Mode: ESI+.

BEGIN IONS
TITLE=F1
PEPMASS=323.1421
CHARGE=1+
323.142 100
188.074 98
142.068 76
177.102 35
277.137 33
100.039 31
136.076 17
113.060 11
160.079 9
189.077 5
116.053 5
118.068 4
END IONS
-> Best ion formula, uncertain: C16H23N2O3S+. (p = 0.69). RT = 3.5 min.
Annotated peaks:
  100.039 = C4H6NO2+
  113.060 = C6H9O2+
  116.053 = C5H10NS+
  118.068 = C5H12NS+
  136.076 = C8H10NO+
  142.068 = C7H12NS+
  160.079 = C7H14NOS+
  177.102 = C10H13N2O+
  188.074 = C8H14NO2S+
  277.137 = C15H21N2OS+ loss of CH2O2
  323.142 = C16H23N2O3S+ (precursor)

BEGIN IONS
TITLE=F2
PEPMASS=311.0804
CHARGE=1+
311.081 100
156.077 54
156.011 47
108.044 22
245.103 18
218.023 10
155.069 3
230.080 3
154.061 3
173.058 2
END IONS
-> [M+H]+ of Sulfadimethoxine (C12H14N4O4S); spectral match. COc1cc(NS(=O)(=O)c2ccc(N)cc2)nc(OC)n1 The spectrum does not separate it from Sulfadoxine (COc1ncnc(NS(=O)(=O)c2ccc(N)cc2)c1OC). Compound class: Benzenoids > Benzene and substituted derivatives. RT = 3.8 min.
Annotated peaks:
  108.044 = C6H6NO+
  154.061 = C6H8N3O2+
  156.011 = C6H6NO2S+
  156.077 = C6H10N3O2+
  218.023 = C6H8N3O4S+ loss of C6H7N
  245.103 = C12H13N4O2+ loss of H2O2S
  311.081 = C12H15N4O4S+ (precursor)

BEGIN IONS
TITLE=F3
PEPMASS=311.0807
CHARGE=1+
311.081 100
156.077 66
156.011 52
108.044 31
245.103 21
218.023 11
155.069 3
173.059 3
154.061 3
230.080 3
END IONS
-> Putatively Sulfadimethoxine (C12H14N4O4S, [M+H]+): N(c1cc(OC)nc(OC)n1)S(=O)(=O)c1ccc(N)cc1 The isomer Sulfadoxine (COc1ncnc(NS(=O)(=O)c2ccc(N)cc2)c1OC) fits about as well. Belongs to Benzenoids > Benzene and substituted derivatives. RT = 3.9 min.
Annotated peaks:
  108.044 = C6H6NO+
  154.061 = C6H8N3O2+
  156.011 = C6H6NO2S+
  156.077 = C6H10N3O2+
  218.023 = C6H8N3O4S+ loss of C6H7N
  245.103 = C12H13N4O2+ loss of H2O2S
  311.081 = C12H15N4O4S+ (precursor)

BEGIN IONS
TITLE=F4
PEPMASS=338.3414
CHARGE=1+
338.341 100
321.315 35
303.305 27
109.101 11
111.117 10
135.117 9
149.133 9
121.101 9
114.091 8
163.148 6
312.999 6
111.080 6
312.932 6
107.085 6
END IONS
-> [M+H]+ of C22H43NO. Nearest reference: FA 22:1 amide; the fit is partial. Belongs to fatty acid amide. RT = 8.9 min.
Annotated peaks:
  107.085 = C8H11+
  109.101 = C8H13+
  111.080 = C7H11O+
  111.117 = C8H15+
  114.091 = C6H12NO+
  121.101 = C9H13+
  135.117 = C10H15+
  149.133 = C11H17+
  163.148 = C12H19+
  303.305 = C22H39+ loss of H2O + NH3
  321.315 = C22H41O+ loss of NH3
  338.341 = C22H44NO+ (precursor)

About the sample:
Source: Mus musculus
MS platform: Q Exactive
Preparation in this study: Culture extracted with methanol-water (1:1), fractionated by C18 reversed-phase chromatography; fractions analysed on Q Exactive, ESI positive, C18 column, sulfadimethoxine internal standard.
Extract: methanol-water (1:1), C18 fractions
Method: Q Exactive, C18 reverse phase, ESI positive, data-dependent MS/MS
Material: primary neuronal culture
Title: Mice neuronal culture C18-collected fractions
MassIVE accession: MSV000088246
